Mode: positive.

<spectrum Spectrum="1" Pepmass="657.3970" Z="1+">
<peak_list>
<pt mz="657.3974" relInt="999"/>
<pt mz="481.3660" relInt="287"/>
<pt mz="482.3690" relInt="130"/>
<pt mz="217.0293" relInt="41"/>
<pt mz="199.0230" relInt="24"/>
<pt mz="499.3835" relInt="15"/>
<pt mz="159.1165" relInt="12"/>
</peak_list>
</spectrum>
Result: Ion C36H58NaO9+, likely [M+Na]+ of C36H58O9; structure open. tR 5.8 min.
Peak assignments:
- 657.3974 = precursor
- 481.3660 = C32H49O3+
- 217.0293 = C6H10NaO7+
- 199.0230 = C8H7O6+
- 159.1165 = C12H15+

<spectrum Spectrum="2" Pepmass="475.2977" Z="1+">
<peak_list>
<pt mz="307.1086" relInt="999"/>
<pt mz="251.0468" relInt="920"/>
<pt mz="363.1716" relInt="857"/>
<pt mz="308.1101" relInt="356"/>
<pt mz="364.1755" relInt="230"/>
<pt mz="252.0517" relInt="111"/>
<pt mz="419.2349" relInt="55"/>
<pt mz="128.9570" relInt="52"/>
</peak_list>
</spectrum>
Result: Ion C28H44O4P+, likely [M+H]+ of C28H43O4P; structure open. Class: Organic phosphoric acids and derivatives. tR 7.8 min.
Peak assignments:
- 419.2349 = C24H36O4P+
- 363.1716 = C20H28O4P+
- 307.1086 = C16H20O4P+
Possible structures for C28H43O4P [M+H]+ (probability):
- bis(2,4-ditert-butylphenyl) hydrogen phosphate, CC(C)(C)c1ccc(OP(=O)(O)Oc2ccc(C(C)(C)C)cc2C(C)(C)C)c(C(C)(C)C)c1: 0.30
- bis(2,6-ditert-butylphenyl) hydrogen phosphate, CC(C)(C)c1cccc(C(C)(C)C)c1OP(=O)(O)Oc1c(C(C)(C)C)cccc1C(C)(C)C: 0.07
- CC(C)(C)CC(C)(C)c1ccc(OP(=O)(O)Oc2ccc(C(C)(C)CC(C)(C)C)cc2)cc1: 0.04
- bis(3,5-ditert-butylphenyl) hydrogen phosphate, CC(C)(C)c1cc(OP(=O)(O)Oc2cc(C(C)(C)C)cc(C(C)(C)C)c2)cc(C(C)(C)C)c1: 0.03
- none of these: 0.56

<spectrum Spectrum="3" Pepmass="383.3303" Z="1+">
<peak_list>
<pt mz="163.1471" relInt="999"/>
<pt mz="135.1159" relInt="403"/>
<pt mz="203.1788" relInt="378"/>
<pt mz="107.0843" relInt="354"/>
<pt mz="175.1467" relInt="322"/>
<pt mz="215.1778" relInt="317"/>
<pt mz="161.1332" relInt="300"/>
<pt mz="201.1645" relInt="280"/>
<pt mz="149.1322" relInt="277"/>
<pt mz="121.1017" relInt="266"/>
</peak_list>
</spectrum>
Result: The ion is C27H43O+. tR 7.3 min.
Peak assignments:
- 215.1778 = C16H23+
- 203.1788 = C15H23+
- 175.1467 = C13H19+
- 163.1471 = C12H19+
- 149.1322 = C11H17+
- 135.1159 = C10H15+
- 107.0843 = C8H11+

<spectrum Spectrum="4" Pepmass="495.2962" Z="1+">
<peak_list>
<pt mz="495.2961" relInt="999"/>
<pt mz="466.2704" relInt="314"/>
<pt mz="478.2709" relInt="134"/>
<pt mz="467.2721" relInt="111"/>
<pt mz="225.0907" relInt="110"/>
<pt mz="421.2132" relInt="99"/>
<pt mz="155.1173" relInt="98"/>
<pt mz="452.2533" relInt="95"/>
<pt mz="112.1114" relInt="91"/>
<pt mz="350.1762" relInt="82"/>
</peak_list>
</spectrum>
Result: Ion C28H39N4O4+, likely [M+H]+ of C28H38N4O4; structure open. tR 2.8 min.
Peak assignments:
- 495.2961 = precursor
- 466.2704 = C27H36N3O4+
- 452.2533 = C26H34N3O4+
- 350.1762 = C25H22N2+•
- 225.0907 = C15H13O2+
- 155.1173 = C8H15N2O+
- 112.1114 = C7H14N+
Possible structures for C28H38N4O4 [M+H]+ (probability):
- O=C1CC2NCCCNCCCCN(CCCN1)C(=O)CCc1ccc(O)c(c1)Oc1ccc2cc1 (in silico): 0.14
- O=C1CC2NCCCNCCCCN(CCCN1)C(=O)C(Cc1ccc(O)cc1)c1cc2ccc1O (in silico): 0.03
- none of these: 0.83

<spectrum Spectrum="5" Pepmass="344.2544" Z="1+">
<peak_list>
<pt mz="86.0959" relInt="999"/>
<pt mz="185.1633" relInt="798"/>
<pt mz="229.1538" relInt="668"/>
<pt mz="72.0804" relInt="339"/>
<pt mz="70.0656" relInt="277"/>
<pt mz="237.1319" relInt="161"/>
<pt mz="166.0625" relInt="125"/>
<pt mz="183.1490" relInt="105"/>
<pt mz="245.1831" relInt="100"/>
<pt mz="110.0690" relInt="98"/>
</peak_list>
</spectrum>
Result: Ion C17H34N3O4+, likely [M+H]+ of C17H33N3O4; structure open. tR 3.1 min.
Peak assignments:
- 245.1831 = C12H25N2O3+
- 229.1538 = C11H21N2O3+
- 185.1633 = C10H21N2O+
- 183.1490 = C10H19N2O+
- 166.0625 = C9H10O3+•
- 86.0959 = C5H12N+
- 72.0804 = C4H10N+
- 70.0656 = C4H8N+

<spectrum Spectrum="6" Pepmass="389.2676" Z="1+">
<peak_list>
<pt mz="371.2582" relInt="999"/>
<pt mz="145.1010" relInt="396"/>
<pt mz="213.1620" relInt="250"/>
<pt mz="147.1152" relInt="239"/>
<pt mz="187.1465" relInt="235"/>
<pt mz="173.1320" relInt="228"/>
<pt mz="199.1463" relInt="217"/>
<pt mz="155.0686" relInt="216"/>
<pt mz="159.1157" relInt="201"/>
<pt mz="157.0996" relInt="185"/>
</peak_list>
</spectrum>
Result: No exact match. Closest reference: a known compound, CC(CC(O)C(=O)O)C1CCC2C3C(O)CC4CC(O)CCC4(C)C3CCC12C ([M+H-H2O]+ 391.2843), shifted by -2.0157 (-H2). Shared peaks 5, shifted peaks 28. Ion formula C24H37O4+. The scaffold is a hypothesis. tR 4.0 min.
Peak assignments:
- 371.2582 = C24H35O3+
- 213.1620 = C16H21+
- 199.1463 = C15H19+
- 187.1465 = C14H19+
- 173.1320 = C13H17+
- 159.1157 = C12H15+
- 157.0996 = C12H13+
- 155.0686 = C8H11O3+
- 147.1152 = C11H15+
- 145.1010 = C11H13+

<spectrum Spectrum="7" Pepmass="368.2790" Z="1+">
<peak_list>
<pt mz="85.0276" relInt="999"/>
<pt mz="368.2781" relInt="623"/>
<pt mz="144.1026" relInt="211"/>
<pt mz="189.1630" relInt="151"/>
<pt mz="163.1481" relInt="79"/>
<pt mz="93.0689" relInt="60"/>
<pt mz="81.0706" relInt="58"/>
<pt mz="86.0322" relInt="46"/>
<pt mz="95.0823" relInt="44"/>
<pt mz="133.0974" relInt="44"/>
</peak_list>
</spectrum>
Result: The ion is C21H38NO4+. Class: Fatty Acyls. tR 5.4 min.
Peak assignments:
- 368.2781 = precursor
- 189.1630 = C14H21+
- 163.1481 = C12H19+
- 93.0689 = C7H9+
- 85.0276 = C4H5O2+

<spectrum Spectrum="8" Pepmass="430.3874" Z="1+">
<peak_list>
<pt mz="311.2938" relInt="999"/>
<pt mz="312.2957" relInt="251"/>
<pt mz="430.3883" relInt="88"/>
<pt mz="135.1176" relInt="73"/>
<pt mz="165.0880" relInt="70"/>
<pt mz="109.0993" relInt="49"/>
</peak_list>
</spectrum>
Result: The ion is C25H52NO4+. tR 7.2 min.
Peak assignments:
- 430.3883 = precursor
- 311.2938 = C20H39O2+

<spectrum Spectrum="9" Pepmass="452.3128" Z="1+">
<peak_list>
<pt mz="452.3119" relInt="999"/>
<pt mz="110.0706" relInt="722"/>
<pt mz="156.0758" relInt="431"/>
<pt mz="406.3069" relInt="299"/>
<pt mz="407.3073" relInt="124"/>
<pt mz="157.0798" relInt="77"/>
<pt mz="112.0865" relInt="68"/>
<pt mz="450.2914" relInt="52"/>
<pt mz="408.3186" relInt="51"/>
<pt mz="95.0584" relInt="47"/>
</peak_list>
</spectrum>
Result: Ion C24H42N3O5+, likely [M+H]+ of C24H41N3O5; structure open. tR 4.3 min.
Peak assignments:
- 452.3119 = precursor
- 408.3186 = C23H42N3O3+
- 156.0758 = C6H10N3O2+
- 112.0865 = C5H10N3+
- 110.0706 = C5H8N3+
Possible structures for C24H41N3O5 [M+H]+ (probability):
- O=C(O)CCCCCCCCCCCCCCCCC(=O)NC(Cc1cnc[nH]1)C(=O)O (in silico): 0.12
- O=C(CCCCCCCC1OC1CCCCCCCCO)NC(Cc1cnc[nH]1)C(=O)O (in silico): 0.04
- none of these: 0.84

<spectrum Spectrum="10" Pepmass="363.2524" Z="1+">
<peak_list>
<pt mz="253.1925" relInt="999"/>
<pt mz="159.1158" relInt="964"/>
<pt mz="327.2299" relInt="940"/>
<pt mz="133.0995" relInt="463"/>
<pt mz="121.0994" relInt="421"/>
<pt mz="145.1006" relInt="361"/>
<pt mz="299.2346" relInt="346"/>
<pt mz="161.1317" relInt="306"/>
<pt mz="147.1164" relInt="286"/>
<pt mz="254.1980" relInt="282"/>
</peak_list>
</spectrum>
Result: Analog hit: Muricholic acid | CC(CCC(=O)O)C1CCC2C3C(O)C(O)C4CC(O)CCC4(C)C3CCC12C | [M+H-H2O]+ | delta -28.0313 | -C2H4. (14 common, 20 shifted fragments) Ion formula C22H35O4+. The formula is firmer than the structure. tR 4.4 min.
Peak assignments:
- 327.2299 = C22H31O2+
- 161.1317 = C12H17+
- 159.1158 = C12H15+
- 147.1164 = C11H15+
- 145.1006 = C11H13+
- 133.0995 = C10H13+
- 121.0994 = C9H13+

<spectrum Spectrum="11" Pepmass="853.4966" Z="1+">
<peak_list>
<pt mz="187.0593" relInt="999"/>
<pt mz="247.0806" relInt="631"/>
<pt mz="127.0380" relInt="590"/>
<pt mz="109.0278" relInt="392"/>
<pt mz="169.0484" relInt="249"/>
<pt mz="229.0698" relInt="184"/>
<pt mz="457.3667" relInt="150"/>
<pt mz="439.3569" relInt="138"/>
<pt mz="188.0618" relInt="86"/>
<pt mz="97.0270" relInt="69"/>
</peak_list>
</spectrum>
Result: Ion C45H73O15+, likely [M+H]+ of C45H72O15; structure open. tR 5.8 min.
Peak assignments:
- 457.3667 = C30H49O3+
- 439.3569 = C30H47O2+
- 247.0806 = C10H15O7+
- 229.0698 = C10H13O6+
- 187.0593 = C8H11O5+
- 169.0484 = C8H9O4+
- 127.0380 = C6H7O3+
- 109.0278 = C6H5O2+
- 97.0270 = C5H5O2+

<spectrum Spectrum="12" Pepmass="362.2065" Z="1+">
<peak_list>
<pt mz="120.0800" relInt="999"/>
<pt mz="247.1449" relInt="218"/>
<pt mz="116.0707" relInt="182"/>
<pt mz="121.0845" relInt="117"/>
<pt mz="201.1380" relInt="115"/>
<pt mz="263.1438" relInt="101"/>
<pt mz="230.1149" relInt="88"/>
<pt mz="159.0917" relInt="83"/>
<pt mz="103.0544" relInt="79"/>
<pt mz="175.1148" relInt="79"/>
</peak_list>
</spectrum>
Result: Ion C19H28N3O4+, likely [M+H]+ of C19H27N3O4; structure open. Class: Carboxylic acids and derivatives. tR 3.0 min.
Peak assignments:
- 230.1149 = C14H16NO2+
- 201.1380 = C13H17N2+
- 159.0917 = C10H11N2+
- 120.0800 = C8H10N+
- 116.0707 = C5H10NO2+
- 103.0544 = C8H7+
Possible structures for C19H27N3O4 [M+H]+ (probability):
- NCCCCC(=O)NC(Cc1ccccc1)C(=O)N1CCCC1C(=O)O (in silico): 0.17
- Val-Phe-Pro, CC(C)C(N)C(=O)NC(Cc1ccccc1)C(=O)N1CCCC1C(=O)O: 0.04
- none of these: 0.79

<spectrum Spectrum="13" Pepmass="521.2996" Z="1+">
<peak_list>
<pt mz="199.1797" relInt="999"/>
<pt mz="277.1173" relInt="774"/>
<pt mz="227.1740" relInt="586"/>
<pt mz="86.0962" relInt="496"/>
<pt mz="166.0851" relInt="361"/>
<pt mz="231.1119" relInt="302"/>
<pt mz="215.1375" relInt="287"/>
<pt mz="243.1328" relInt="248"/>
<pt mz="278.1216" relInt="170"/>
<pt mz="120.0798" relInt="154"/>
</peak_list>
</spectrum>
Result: Ion C26H41N4O7+, likely [M+H]+ of C26H40N4O7; structure open. tR 3.6 min.
Peak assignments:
- 277.1173 = C14H17N2O4+
- 243.1328 = C11H19N2O4+
- 231.1119 = C13H15N2O2+
- 227.1740 = C12H23N2O2+
- 215.1375 = C10H19N2O3+
- 199.1797 = C11H23N2O+
- 166.0851 = C9H12NO2+
- 120.0798 = C8H10N+
- 86.0962 = C5H12N+
Possible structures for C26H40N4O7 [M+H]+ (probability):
- CCC(C)C(N)C(=O)NC(C(=O)NC(CCC(=O)O)C(=O)NC(Cc1ccccc1)C(=O)O)C(C)CC (in silico): 0.11
- CCC(C)C(N)C(=O)NC(CC(C)C)C(=O)NC(CCC(=O)O)C(=O)NC(Cc1ccccc1)C(=O)O (in silico): 0.04
- CCC(C)C(NC(=O)C(N)CC(C)C)C(=O)NC(CCC(=O)O)C(=O)NC(Cc1ccccc1)C(=O)O (in silico): 0.04
- none of these: 0.81

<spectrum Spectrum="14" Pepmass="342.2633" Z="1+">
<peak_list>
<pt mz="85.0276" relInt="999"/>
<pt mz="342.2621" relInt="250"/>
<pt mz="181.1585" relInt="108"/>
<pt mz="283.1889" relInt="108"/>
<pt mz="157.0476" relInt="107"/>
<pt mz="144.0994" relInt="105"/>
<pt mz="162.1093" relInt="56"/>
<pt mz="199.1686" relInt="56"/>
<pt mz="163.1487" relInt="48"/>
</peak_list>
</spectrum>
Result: The ion is C19H36NO4+. tR 5.1 min.
Peak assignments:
- 342.2621 = precursor
- 283.1889 = C16H27O4+
- 199.1686 = C12H23O2+
- 181.1585 = C12H21O+
- 157.0476 = C7H9O4+
- 85.0276 = C4H5O2+

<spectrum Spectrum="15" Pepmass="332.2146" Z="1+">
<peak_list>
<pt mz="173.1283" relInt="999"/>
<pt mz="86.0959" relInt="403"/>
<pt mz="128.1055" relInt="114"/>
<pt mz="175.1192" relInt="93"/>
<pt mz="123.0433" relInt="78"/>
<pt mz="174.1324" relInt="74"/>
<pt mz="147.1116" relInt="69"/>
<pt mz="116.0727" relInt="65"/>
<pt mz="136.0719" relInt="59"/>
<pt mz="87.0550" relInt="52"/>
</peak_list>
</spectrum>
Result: Ion C15H30N3O5+, likely [M+H]+ of C15H29N3O5; structure open. Class: Carboxylic acids and derivatives. tR 2.9 min.
Peak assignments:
- 173.1283 = C8H17N2O2+
- 147.1116 = C6H15N2O2+
- 128.1055 = C7H14NO+
- 123.0433 = C7H7O2+
- 87.0550 = C3H7N2O+
- 86.0959 = C5H12N+
Possible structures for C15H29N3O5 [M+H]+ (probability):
- Ser-Leu-Leu, CC(C)CC(NC(=O)C(CC(C)C)NC(=O)C(N)CO)C(=O)O: 0.08
- Ser-Leu-Ile, CCC(C)C(NC(=O)C(CC(C)C)NC(=O)C(N)CO)C(=O)O: 0.05
- Ser-Ile-Ile, CCC(C)C(NC(=O)C(NC(=O)C(N)CO)C(C)CC)C(=O)O: 0.05
- Ser-Ile-Leu, CCC(C)C(NC(=O)C(N)CO)C(=O)NC(CC(C)C)C(=O)O: 0.04
- none of these: 0.78

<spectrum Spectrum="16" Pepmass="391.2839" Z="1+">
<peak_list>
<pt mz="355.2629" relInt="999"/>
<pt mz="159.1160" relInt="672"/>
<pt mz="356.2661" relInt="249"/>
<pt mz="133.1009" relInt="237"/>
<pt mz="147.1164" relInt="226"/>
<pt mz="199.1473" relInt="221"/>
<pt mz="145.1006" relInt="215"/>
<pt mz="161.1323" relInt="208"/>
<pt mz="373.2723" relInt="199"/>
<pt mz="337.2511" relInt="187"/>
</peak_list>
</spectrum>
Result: Ion C24H39O4+, likely [M+H]+ of C24H38O4; structure open. Class: Steroids and steroid derivatives. tR 4.9 min.
Peak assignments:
- 373.2723 = C24H37O3+
- 355.2629 = C24H35O2+
- 337.2511 = C24H33O+
- 199.1473 = C15H19+
- 161.1323 = C12H17+
- 159.1160 = C12H15+
- 147.1164 = C11H15+
- 145.1006 = C11H13+
- 133.1009 = C10H13+
Possible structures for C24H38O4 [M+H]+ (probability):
- 3beta,6beta-Dihydroxychol-4-en-24-oic Acid, CC(CCC(=O)O)C1CCC2C3CC(O)C4=CC(O)CCC4(C)C3CCC12C: 0.06
- 3beta,7beta-Dihydroxychol-5-en-24-oic Acid, CC(CCC(=O)O)C1CCC2C3C(O)C=C4CC(O)CCC4(C)C3CCC12C: 0.06
- none of these: 0.88

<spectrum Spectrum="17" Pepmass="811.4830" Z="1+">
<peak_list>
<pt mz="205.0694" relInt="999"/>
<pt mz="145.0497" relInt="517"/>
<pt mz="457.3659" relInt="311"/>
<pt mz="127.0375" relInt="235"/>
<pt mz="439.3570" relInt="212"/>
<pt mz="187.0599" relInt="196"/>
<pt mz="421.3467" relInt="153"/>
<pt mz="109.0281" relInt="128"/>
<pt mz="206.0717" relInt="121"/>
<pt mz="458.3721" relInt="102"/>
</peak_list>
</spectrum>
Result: Ion C43H71O14+, likely [M+H]+ of C43H70O14; structure open. Class: Prenol lipids. tR 5.5 min.
Peak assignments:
- 457.3659 = C30H49O3+
- 439.3570 = C30H47O2+
- 421.3467 = C30H45O+
- 205.0694 = C8H13O6+
- 187.0599 = C8H11O5+
- 145.0497 = C6H9O4+
- 127.0375 = C6H7O3+
- 109.0281 = C6H5O2+

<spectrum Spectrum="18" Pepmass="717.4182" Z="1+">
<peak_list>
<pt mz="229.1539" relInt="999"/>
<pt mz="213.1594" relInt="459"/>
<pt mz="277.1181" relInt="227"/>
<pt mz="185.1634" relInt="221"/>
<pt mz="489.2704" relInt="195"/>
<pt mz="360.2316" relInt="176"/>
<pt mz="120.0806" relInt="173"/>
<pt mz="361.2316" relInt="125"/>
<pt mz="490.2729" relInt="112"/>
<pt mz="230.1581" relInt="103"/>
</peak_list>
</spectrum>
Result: Ion C36H57N6O9+, likely [M+H]+ of C36H56N6O9; structure open. tR 4.0 min.
Peak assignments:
- 490.2729 = C22H40N3O9+
- 489.2704 = C25H37N4O6+
- 360.2316 = C25H30NO+
- 229.1539 = C11H21N2O3+
- 213.1594 = C11H21N2O2+
- 185.1634 = C10H21N2O+
- 120.0806 = C8H10N+

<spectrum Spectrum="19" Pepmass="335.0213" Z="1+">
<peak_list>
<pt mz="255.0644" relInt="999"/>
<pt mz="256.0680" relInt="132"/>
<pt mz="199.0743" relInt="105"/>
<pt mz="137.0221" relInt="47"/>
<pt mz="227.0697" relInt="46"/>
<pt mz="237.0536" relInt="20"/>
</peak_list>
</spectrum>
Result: Ion C15H11O7S+, likely [M+H]+ of C15H10O7S; structure open. Class: Isoflavonoids. tR 3.4 min.
Peak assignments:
- 255.0644 = C15H11O4+
- 227.0697 = C14H11O3+
- 199.0743 = C13H11O2+
- 137.0221 = C7H5O3+
Possible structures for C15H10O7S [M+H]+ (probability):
- [3-(4-hydroxyphenyl)-4-oxochromen-7-yl] hydrogen sulfate, O=c1c(-c2ccc(O)cc2)coc2cc(OS(=O)(=O)O)ccc12: 0.19
- Daidzein 4'-sulfate, O=c1c(-c2ccc(OS(=O)(=O)O)cc2)coc2cc(O)ccc12: 0.12
- none of these: 0.69

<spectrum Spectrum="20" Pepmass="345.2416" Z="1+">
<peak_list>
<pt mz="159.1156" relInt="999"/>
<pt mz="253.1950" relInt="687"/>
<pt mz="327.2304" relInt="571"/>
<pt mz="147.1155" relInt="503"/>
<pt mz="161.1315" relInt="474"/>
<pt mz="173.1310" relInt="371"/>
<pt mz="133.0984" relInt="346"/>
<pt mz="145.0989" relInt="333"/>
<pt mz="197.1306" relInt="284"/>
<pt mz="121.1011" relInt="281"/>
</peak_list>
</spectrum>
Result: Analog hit: 1beta,3alpha,7alpha-Trihydroxy-5beta-cholan-24-oic Acid | CC(CCC(=O)O)C1CCC2C3C(O)CC4CC(O)CC(O)C4(C)C3CCC12C | [M+H-2H2O]+ | delta -28.0313 | -C2H4. 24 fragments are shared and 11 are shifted. That gives C22H33O3+. Treat the relationship as a lead only. tR 4.4 min.
Peak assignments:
- 327.2304 = C22H31O2+
- 197.1306 = C15H17+
- 173.1310 = C13H17+
- 161.1315 = C12H17+
- 159.1156 = C12H15+
- 147.1155 = C11H15+
- 121.1011 = C9H13+

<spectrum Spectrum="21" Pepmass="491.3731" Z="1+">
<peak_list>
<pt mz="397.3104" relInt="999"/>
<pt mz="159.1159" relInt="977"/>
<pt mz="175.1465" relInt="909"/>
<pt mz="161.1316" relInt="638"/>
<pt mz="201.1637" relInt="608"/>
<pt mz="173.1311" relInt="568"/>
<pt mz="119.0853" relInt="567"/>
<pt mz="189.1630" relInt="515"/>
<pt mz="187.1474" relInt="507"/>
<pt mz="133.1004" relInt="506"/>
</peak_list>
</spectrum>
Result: Ion C30H51O5+, likely [M+H]+ of C30H50O5; structure open. Class: Prenol lipids. tR 5.4 min.
Peak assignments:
- 397.3104 = C27H41O2+
- 201.1637 = C15H21+
- 189.1630 = C14H21+
- 187.1474 = C14H19+
- 175.1465 = C13H19+
- 173.1311 = C13H17+
- 161.1316 = C12H17+
- 159.1159 = C12H15+
- 133.1004 = C10H13+
- 119.0853 = C9H11+

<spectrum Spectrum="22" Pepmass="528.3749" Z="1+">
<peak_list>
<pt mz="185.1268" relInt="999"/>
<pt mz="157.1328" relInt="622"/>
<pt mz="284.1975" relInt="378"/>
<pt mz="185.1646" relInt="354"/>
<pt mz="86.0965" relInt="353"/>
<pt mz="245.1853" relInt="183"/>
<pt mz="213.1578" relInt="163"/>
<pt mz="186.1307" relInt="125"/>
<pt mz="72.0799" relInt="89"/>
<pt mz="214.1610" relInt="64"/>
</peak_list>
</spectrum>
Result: Ion C26H50N5O6+, likely [M+H]+ of C26H49N5O6; structure open. tR 3.8 min.
Peak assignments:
- 245.1853 = C12H25N2O3+
- 213.1578 = C11H21N2O2+
- 185.1646 = C10H21N2O+
- 185.1268 = C9H17N2O2+
- 157.1328 = C8H17N2O+
- 86.0965 = C5H12N+
- 72.0799 = C4H10N+

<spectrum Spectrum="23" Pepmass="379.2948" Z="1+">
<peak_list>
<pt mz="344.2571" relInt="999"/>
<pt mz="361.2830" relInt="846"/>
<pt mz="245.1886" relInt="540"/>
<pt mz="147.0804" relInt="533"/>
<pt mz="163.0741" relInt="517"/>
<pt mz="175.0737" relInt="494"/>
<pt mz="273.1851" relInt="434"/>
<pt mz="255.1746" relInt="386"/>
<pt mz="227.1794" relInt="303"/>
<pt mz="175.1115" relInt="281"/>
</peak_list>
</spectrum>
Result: Ion formula probably C22H39N2O3+. tR 4.8 min.
Peak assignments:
- 361.2830 = C22H37N2O2+
- 344.2571 = C22H34NO2+
- 245.1886 = C17H25O+
- 175.1115 = C12H15O+
- 175.0737 = C11H11O2+
- 163.0741 = C10H11O2+
- 147.0804 = C10H11O+

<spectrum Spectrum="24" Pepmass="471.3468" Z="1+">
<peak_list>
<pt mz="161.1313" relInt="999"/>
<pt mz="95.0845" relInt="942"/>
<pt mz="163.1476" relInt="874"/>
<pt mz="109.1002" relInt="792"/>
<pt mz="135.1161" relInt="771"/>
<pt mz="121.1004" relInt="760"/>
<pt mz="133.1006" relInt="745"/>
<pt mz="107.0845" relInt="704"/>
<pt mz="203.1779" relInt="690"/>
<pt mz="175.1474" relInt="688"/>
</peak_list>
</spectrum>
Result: Ion C30H47O4+, likely [M+H]+ of C30H46O4; structure open. tR 5.6 min.
Peak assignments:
- 203.1779 = C15H23+
- 175.1474 = C13H19+
- 163.1476 = C12H19+
- 161.1313 = C12H17+
- 135.1161 = C10H15+
- 133.1006 = C10H13+
- 121.1004 = C9H13+
- 109.1002 = C8H13+
- 107.0845 = C8H11+
- 95.0845 = C7H11+

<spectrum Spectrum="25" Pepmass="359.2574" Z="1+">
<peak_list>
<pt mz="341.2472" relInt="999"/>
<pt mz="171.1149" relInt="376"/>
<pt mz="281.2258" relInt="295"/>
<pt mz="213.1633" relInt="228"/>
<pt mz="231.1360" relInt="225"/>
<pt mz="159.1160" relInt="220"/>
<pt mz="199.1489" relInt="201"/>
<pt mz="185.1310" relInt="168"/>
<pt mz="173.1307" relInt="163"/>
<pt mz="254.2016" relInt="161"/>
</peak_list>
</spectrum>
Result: C23H38O5, [M+H-2H2O]+, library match (level 2). SMILES CC(CC(=O)O)C1CCC2C3C(O)CC4CC(O)CCC4(C)C3CC(O)C12C. tR 4.8 min.
Peak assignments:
- 341.2472 = C23H33O2+
- 281.2258 = C21H29+
- 254.2016 = C19H26+•
- 231.1360 = C15H19O2+
- 213.1633 = C16H21+
- 185.1310 = C14H17+
- 173.1307 = C13H17+
- 171.1149 = C13H15+
- 159.1160 = C12H15+

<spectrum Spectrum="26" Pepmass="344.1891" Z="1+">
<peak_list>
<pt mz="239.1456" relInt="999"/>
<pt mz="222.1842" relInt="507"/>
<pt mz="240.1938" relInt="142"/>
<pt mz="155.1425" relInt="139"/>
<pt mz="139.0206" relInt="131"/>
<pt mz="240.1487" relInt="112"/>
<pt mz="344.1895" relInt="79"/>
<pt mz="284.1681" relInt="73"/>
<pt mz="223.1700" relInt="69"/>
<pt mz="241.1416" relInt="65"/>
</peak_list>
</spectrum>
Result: Ion formula probably C17H30NO4S+. tR 5.0 min.
Peak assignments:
- 344.1895 = precursor
- 284.1681 = C15H26NO2S+
- 241.1416 = C13H21O4+
- 240.1938 = C14H26NO2+
- 239.1456 = C14H23OS+
- 222.1842 = C14H24NO+
- 155.1425 = C10H19O+
- 139.0206 = C7H7OS+

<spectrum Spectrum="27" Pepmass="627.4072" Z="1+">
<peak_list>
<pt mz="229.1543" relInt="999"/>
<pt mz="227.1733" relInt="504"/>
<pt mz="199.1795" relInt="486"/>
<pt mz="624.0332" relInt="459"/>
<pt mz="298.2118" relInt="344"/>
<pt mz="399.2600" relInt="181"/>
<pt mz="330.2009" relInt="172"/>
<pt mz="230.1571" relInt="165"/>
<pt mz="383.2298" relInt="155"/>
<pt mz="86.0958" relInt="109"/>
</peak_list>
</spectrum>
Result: Ion C30H55N6O8+, likely [M+H]+ of C30H54N6O8; structure open. Class: Polypeptides. tR 3.4 min.
Peak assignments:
- 399.2600 = C19H35N4O5+
- 383.2298 = C20H33NO6+•
- 330.2009 = C15H28N3O5+
- 298.2118 = C15H28N3O3+
- 229.1543 = C11H21N2O3+
- 227.1733 = C12H23N2O2+
- 199.1795 = C11H23N2O+
- 86.0958 = C5H12N+

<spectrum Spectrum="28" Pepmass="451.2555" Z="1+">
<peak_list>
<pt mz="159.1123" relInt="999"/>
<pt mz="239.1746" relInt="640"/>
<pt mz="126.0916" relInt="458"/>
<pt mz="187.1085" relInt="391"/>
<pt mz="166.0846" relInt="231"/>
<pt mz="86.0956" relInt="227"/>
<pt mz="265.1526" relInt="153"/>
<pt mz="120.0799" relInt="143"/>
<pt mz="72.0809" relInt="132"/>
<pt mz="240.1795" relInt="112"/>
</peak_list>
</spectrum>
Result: Ion C22H35N4O6+, likely [M+H]+ of C22H34N4O6; structure open. tR 3.2 min.
Peak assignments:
- 265.1526 = C14H21N2O3+
- 239.1746 = C13H23N2O2+
- 187.1085 = C11H13N3+•
- 166.0846 = C9H12NO2+
- 159.1123 = C7H15N2O2+
- 126.0916 = C7H12NO+
- 120.0799 = C8H10N+
- 86.0956 = C5H12N+
- 72.0809 = C4H10N+
Possible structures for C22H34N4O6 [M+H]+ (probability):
- CC(C)C(NC(=O)C(N)CO)C(=O)NC(C(=O)NC(Cc1ccccc1)C(=O)O)C(C)C (in silico): 0.13
- none of these: 0.87

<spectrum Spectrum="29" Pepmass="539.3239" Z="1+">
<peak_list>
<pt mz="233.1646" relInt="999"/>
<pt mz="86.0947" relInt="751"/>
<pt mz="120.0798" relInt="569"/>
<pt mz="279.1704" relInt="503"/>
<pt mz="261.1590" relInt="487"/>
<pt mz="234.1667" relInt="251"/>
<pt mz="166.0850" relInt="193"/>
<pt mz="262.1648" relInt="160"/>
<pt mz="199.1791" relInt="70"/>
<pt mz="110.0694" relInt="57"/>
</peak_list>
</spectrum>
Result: The ion is C30H43N4O5+. tR 4.2 min.
Peak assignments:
- 279.1704 = C15H23N2O3+
- 261.1590 = C15H21N2O2+
- 233.1646 = C14H21N2O+
- 199.1791 = C11H23N2O+
- 166.0850 = C9H12NO2+
- 120.0798 = C8H10N+

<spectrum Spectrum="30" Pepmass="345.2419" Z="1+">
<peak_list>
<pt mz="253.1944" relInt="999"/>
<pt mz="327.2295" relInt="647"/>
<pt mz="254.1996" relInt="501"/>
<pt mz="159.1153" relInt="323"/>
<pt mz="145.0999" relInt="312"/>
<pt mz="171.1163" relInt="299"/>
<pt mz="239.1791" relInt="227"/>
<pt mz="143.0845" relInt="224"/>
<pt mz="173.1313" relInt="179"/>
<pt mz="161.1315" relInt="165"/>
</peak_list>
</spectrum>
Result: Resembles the [M+H-2H2O]+ spectrum of a known compound (CC(CCCC(=O)O)C1CCC2C3C(O)CC4CC(O)CCC4(C)C3CC(O)C12C, m/z 387.2894); the precursor differs by -C3H6. 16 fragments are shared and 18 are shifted. Ion formula C22H33O3+. The scaffold is a hypothesis. tR 4.7 min.
Peak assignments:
- 327.2295 = C22H31O2+
- 254.1996 = C19H26+•
- 253.1944 = C19H25+
- 239.1791 = C18H23+
- 173.1313 = C13H17+
- 171.1163 = C13H15+
- 161.1315 = C12H17+
- 159.1153 = C12H15+
- 145.0999 = C11H13+
- 143.0845 = C11H11+

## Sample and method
Source: Mus musculus
Mass spectrometer: maXis
Method: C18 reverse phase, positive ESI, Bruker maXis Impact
Extract: 50% methanol
Material: feces
Sex: female
Time: day 11
Treatment: Salmonella infection
Health: unhealthy (Salmonella infected)
Title: SEED - Mouse Fecal Samples
Tags: mouse, fecal, CMI, SEED
MassIVE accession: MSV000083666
